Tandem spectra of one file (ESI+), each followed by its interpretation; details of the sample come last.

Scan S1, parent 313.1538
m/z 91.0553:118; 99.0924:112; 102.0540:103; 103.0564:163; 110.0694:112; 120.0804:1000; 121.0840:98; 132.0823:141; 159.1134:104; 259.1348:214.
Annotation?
Ion C18H21N2O3+, likely [M+H]+ of C18H20N2O3; structure open. Confidence 0.99. Retention time: 3.7 min.
Peak assignments: m/z 102.0540 C4H8NO2+; m/z 120.0804 C8H10N+
Candidates for C18H20N2O3 [M+H]+, with the chance of each: Phe-Phe, NC(Cc1ccccc1)C(=O)NC(Cc1ccccc1)C(=O)O 36%; something else 64%

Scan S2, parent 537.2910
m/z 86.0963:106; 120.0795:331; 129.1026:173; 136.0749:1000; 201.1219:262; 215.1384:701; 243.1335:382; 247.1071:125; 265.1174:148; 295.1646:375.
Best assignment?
Ion C26H41N4O8+, likely [M+H]+ of C26H40N4O8; structure open. Confidence 0.96. Retention time: 3.8 min.
Peak assignments: m/z 86.0963 C5H12N+; m/z 120.0795 C8H10N+; m/z 129.1026 C6H13N2O+; m/z 136.0749 C8H10NO+; m/z 201.1219 C9H17N2O3+; m/z 215.1384 C10H19N2O3+; m/z 243.1335 C11H19N2O4+; m/z 247.1071 C13H15N2O3+; m/z 265.1174 C13H17N2O4+; m/z 295.1646 C15H23N2O4+

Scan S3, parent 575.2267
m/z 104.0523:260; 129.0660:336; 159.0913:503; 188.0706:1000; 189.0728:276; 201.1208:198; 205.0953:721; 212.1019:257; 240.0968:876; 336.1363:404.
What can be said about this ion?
Ion C26H35N6O7S+, likely [M+H]+ of C26H34N6O7S; structure open. Confidence 0.96. Retention time: 3.9 min.
Peak assignments: m/z 104.0523 C4H10NS+; m/z 129.0660 C5H9N2O2+; m/z 159.0913 C10H11N2+; m/z 188.0706 C11H10NO2+; m/z 205.0953 C9H11N5O+•; m/z 212.1019 C9H14N3O3+; m/z 240.0968 C10H14N3O4+
Candidates for C26H34N6O7S [M+H]+, with the chance of each: CSCCC(NC(=O)C(CCC(N)=O)NC(=O)C1CCC(=O)N1)C(=O)NC(Cc1c[nH]c2ccccc12)C(=O)O (in silico) 22%; something else 78%

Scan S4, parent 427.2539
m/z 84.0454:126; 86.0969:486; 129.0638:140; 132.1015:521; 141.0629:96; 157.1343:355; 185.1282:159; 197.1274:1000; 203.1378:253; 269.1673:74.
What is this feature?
Ion C20H35N4O6+, likely [M+H]+ of C20H34N4O6; structure open. Confidence 0.92. Retention time: 4.0 min.
Peak assignments: m/z 86.0969 C5H12N+; m/z 132.1015 C6H14NO2+; m/z 185.1282 C9H17N2O2+; m/z 197.1274 C10H17N2O2+; m/z 203.1378 C9H19N2O3+

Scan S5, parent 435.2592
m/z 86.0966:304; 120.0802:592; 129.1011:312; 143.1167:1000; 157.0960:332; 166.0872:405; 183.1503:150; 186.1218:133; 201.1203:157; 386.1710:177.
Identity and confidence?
Ion C22H35N4O5+, likely [M+H]+ of C22H34N4O5; structure open. Confidence 0.93. Retention time: 4.0 min.
Peak assignments: m/z 86.0966 C5H12N+; m/z 120.0802 C8H10N+; m/z 129.1011 C6H13N2O+; m/z 143.1167 C7H15N2O+; m/z 157.0960 C7H13N2O2+

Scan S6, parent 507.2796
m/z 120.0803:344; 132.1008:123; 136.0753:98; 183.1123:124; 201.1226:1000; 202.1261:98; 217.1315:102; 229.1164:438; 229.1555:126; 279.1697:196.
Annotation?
Ion C25H39N4O7+, likely [M+H]+ of C25H38N4O7; structure open. Confidence 0.99. Retention time: 4.3 min.
Peak assignments: m/z 120.0803 C8H10N+; m/z 132.1008 C6H14NO2+; m/z 136.0753 C8H10NO+; m/z 183.1123 C9H15N2O2+; m/z 201.1226 C9H17N2O3+; m/z 279.1697 C15H23N2O3+

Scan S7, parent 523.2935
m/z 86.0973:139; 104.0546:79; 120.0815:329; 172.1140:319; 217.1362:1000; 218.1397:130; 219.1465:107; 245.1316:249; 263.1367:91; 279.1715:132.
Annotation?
The ion is C26H43N4O5S+. Confidence 0.99. Retention time: 4.5 min.
Peak assignments: m/z 172.1140 C9H18NS+; m/z 217.1362 C10H21N2OS+; m/z 279.1715 C18H21N3+•

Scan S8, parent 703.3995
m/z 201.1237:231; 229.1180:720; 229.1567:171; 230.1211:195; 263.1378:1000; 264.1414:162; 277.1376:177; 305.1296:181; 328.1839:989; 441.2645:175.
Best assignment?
Ion C35H55N6O9+, likely [M+H]+ of C35H54N6O9; structure open. Confidence 0.92. Retention time: 4.5 min.
Peak assignments: m/z 229.1567 C14H19N3+•; m/z 263.1378 C14H19N2O3+; m/z 277.1376 C11H21N2O6+; m/z 305.1296 C7H21N4O9+; m/z 441.2645 C16H37N6O8+

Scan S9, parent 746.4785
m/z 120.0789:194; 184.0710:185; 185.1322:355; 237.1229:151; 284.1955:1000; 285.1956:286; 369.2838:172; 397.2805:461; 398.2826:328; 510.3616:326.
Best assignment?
Ion C38H64N7O8+, likely [M+H]+ of C38H63N7O8; structure open. Confidence 0.94. Retention time: 4.8 min.
Peak assignments: m/z 184.0710 C7H10N3O3+; m/z 185.1322 C14H17+; m/z 237.1229 C12H17N2O3+; m/z 284.1955 C14H26N3O3+; m/z 285.1956 C18H25N2O+; m/z 369.2838 C19H37N4O3+; m/z 397.2805 C20H37N4O4+; m/z 398.2826 C29H36N+; m/z 510.3616 C26H48N5O5+

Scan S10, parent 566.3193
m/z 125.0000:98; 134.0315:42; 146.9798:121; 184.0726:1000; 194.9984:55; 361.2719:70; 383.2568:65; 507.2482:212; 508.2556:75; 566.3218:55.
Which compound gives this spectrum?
The ion is C28H50NNaO7P+. Class: Glycerophospholipids. Confidence 1.00. Retention time: 6.5 min.
Peak assignments: m/z 361.2719 C23H37O3+; m/z 383.2568 C25H35O3+; m/z 566.3218 precursor

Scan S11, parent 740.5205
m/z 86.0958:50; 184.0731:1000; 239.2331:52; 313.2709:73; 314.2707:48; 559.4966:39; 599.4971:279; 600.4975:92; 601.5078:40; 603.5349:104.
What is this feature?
The ion is C41H75NO8P+. Confidence 1.00. Retention time: 7.1 min.
Peak assignments: m/z 86.0958 C5H12N+; m/z 184.0731 C5H15NO4P+

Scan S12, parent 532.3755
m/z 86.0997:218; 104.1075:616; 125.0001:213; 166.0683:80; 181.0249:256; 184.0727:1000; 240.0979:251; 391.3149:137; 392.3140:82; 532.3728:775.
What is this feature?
The ion is C28H55NO6P+. Confidence 0.94. Retention time: 7.3 min.
Peak assignments: m/z 104.1075 C5H14NO+; m/z 125.0001 C2H6O4P+; m/z 181.0249 C5H10O5P+; m/z 184.0727 C5H15NO4P+; m/z 240.0979 C8H19NO5P+; m/z 392.3140 C24H42NO3+; m/z 532.3728 precursor

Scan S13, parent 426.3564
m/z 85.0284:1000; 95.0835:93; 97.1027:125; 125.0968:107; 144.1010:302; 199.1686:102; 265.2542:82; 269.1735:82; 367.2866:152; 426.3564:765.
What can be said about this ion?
The ion is C25H48NO4+. Confidence 0.99. Retention time: 7.7 min.
Peak assignments: m/z 85.0284 C4H5O2+; m/z 144.1010 C7H14NO2+; m/z 199.1686 C12H23O2+; m/z 269.1735 C15H25O4+; m/z 426.3564 precursor

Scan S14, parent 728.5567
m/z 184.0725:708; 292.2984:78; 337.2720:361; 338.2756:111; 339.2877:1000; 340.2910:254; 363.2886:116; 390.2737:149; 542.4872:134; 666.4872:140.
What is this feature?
[M+H]+ of PE O-36:3, C41H78NO7P. Confidence 0.91. Retention time: 9.9 min.
Peak assignments: m/z 184.0725 C5H15NO4P+; m/z 292.2984 C20H38N+; m/z 337.2720 C21H37O3+; m/z 339.2877 C21H39O3+; m/z 363.2886 C23H39O3+

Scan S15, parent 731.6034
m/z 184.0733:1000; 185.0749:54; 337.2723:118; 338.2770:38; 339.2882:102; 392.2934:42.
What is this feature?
Level 3: SM 36:1;O2 | C41H83N2O6P | [M+H]+. Retention time: 12.0 min.
Peak assignments: m/z 184.0733 C5H15NO4P+; m/z 337.2723 C21H37O3+; m/z 339.2882 C21H39O3+; m/z 392.2934 C27H38NO+

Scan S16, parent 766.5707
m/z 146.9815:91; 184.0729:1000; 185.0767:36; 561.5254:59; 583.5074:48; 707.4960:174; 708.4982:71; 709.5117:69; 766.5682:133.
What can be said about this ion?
The ion is C44H81NO7P+. Class: Glycerophospholipids. Confidence 1.00. Retention time: 12.1 min.
Peak assignments: m/z 184.0729 C5H15NO4P+; m/z 583.5074 C39H67O3+; m/z 766.5682 precursor

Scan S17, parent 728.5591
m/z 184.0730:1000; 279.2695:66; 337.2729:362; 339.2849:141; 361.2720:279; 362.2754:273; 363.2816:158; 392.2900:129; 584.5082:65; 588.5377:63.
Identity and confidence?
Ion C41H79NO7P+, likely [M+H]+ of C41H78NO7P; structure open. Class: Glycerophospholipids. Confidence 0.93. Retention time: 12.2 min.
Peak assignments: m/z 184.0730 C5H15NO4P+; m/z 337.2729 C21H37O3+; m/z 361.2720 C23H37O3+; m/z 392.2900 C20H43NO4P+

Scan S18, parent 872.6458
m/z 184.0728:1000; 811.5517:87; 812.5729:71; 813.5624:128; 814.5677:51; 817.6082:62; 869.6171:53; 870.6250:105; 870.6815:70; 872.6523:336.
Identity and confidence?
The ion is C50H92NNaO7P+. Another ion of the same compound would help confirm this. Confidence 0.96. Retention time: 12.3 min.
Peak assignments: m/z 817.6082 C49H86O7P+ loss of CH6NNa; m/z 872.6523 precursor

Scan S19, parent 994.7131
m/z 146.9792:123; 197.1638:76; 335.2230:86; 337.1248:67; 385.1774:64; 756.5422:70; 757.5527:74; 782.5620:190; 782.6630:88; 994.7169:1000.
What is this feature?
[M+Na]+ of Hex2Cer 42:2;O2, C54H101NO13. Another ion of the same compound would help confirm this. Confidence 0.92. Retention time: 13.2 min.
Peak assignments: m/z 146.9792 C3HNO6+•; m/z 335.2230 C23H29NO+•; m/z 337.1248 C15H22NaO7+; m/z 756.5422 C38H78NO13+; m/z 782.5620 C40H80NO13+; m/z 782.6630 C48H89NNaO5+; m/z 994.7169 precursor

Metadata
Sample origin: Homo sapiens
Instrument: maXis
This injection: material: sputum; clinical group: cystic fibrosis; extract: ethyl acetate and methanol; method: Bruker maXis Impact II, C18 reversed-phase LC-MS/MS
Study: Longitudinal CF Sputum Samples
MassIVE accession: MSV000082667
